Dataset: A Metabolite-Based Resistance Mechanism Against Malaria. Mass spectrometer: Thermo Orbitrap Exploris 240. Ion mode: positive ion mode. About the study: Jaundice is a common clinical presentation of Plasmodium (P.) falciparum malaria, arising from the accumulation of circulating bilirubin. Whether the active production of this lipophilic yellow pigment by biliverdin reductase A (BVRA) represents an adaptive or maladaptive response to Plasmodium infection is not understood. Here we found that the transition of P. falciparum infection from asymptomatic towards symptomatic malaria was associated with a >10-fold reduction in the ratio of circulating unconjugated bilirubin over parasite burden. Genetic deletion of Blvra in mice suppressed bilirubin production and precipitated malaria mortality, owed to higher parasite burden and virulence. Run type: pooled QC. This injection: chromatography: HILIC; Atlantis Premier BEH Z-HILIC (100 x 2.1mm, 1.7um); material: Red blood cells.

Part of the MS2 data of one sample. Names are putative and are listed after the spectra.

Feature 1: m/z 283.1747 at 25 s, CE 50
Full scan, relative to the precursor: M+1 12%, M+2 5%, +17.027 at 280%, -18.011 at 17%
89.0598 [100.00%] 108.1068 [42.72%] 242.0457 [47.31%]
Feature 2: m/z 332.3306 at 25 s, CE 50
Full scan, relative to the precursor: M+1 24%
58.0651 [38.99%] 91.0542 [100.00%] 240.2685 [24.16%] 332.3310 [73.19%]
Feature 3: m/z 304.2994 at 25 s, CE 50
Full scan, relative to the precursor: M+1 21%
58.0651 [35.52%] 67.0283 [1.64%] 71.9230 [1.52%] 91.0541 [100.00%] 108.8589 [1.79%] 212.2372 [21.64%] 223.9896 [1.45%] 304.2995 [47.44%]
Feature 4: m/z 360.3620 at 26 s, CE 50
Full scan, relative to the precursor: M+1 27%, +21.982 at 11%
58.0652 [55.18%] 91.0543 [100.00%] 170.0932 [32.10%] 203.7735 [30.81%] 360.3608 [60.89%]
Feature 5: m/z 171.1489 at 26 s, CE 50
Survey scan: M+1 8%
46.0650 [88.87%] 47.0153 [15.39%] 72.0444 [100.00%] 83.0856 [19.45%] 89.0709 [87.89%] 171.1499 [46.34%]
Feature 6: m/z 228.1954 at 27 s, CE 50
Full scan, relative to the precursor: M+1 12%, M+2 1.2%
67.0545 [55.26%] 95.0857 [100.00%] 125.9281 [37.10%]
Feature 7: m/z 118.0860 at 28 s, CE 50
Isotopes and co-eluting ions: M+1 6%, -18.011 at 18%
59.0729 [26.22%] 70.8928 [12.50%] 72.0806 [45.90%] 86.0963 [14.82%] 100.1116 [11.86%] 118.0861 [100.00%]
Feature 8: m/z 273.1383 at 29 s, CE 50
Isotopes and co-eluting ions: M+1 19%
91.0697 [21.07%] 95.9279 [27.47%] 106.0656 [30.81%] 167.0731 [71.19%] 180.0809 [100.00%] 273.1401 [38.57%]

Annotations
1 (283.1747): Ion formula C12H27O7+; adduct and structure open. (p = 0.97).
Ranked candidates for C12H26O7 [M+H]+: 30% Hexaethylene glycol, OCCOCCOCCOCCOCCOCCO; 70% something else
Peak assignments: m/z 89.0598 C4H9O2+
2 (332.3306): [M]+ of C23H42N: Benzyl-dimethyl-tetradecylammonium, CCCCCCCCCCCCCC[N+](C)(C)Cc1ccccc1, or an isomer much like it. Class: Benzene and substituted derivatives.
Ranked candidates for C23H42N [M]+: 97% Benzyl-dimethyl-tetradecylammonium, CCCCCCCCCCCCCC[N+](C)(C)Cc1ccccc1; 3% something else
Peak assignments: m/z 58.0651 C3H8N+; m/z 91.0542 C7H7+; m/z 240.2685 C16H34N+; m/z 332.3310 C23H42N+ precursor
3 (304.2994): Ion formula C21H38N+; adduct and structure open. Class: Benzene and substituted derivatives. (p = 1.00).
Peak assignments: m/z 58.0651 C3H8N+; m/z 91.0541 C7H7+; m/z 212.2372 C14H30N+; m/z 304.2995 C21H38N+ precursor
4 (360.3620): Ion formula C25H46N+; adduct and structure open. Class: Benzene and substituted derivatives.
Peak assignments: m/z 58.0652 C3H8N+; m/z 91.0543 C7H7+; m/z 360.3608 C25H46N+ precursor
5 (171.1489): Best structure, with high confidence: 3-Cyclohexyl-1,1-dimethylurea, CN(C)C(=O)NC1CCCCC1 (C9H18N2O, [M+H]+). Class: Organic carbonic acids and derivatives. (p = 0.91).
Ranked candidates for C9H18N2O [M+H]+: 91% 3-Cyclohexyl-1,1-dimethylurea, CN(C)C(=O)NC1CCCCC1; 9% something else
Peak assignments: m/z 46.0650 C2H8N+; m/z 72.0444 C3H6NO+; m/z 83.0856 C6H11+ from *C1CCCCC1; m/z 89.0709 C3H9N2O+; m/z 171.1499 C9H19N2O+ precursor
6 (228.1954): Ion formula C13H26NO2+; adduct and structure open. (p = 0.99).
Peak assignments: m/z 67.0545 C5H7+; m/z 95.0857 C7H11+
7 (118.0860): Ion formula C5H12NO2+; adduct and structure open. Class: Carboxylic acids and derivatives. (p = 1.00).
Peak assignments: m/z 72.0806 C4H10N+; m/z 118.0861 C5H12NO2+ precursor
8 (273.1383): Ion formula C19H17N2+; adduct and structure open.
Ranked candidates for C19H16N2 [M+H]+: 37% 9-(2-pyridin-2-ylethyl)carbazole, c1ccc(CCn2c3ccccc3c3ccccc32)nc1; 3% N,N'-diphenylbenzenecarboximidamide, c1ccc(N=C(Nc2ccccc2)c2ccccc2)cc1; 60% something else
Peak assignments: m/z 106.0656 C7H8N+; m/z 167.0731 C12H9N+•; m/z 180.0809 C13H10N+; m/z 273.1401 C19H17N2+ precursor
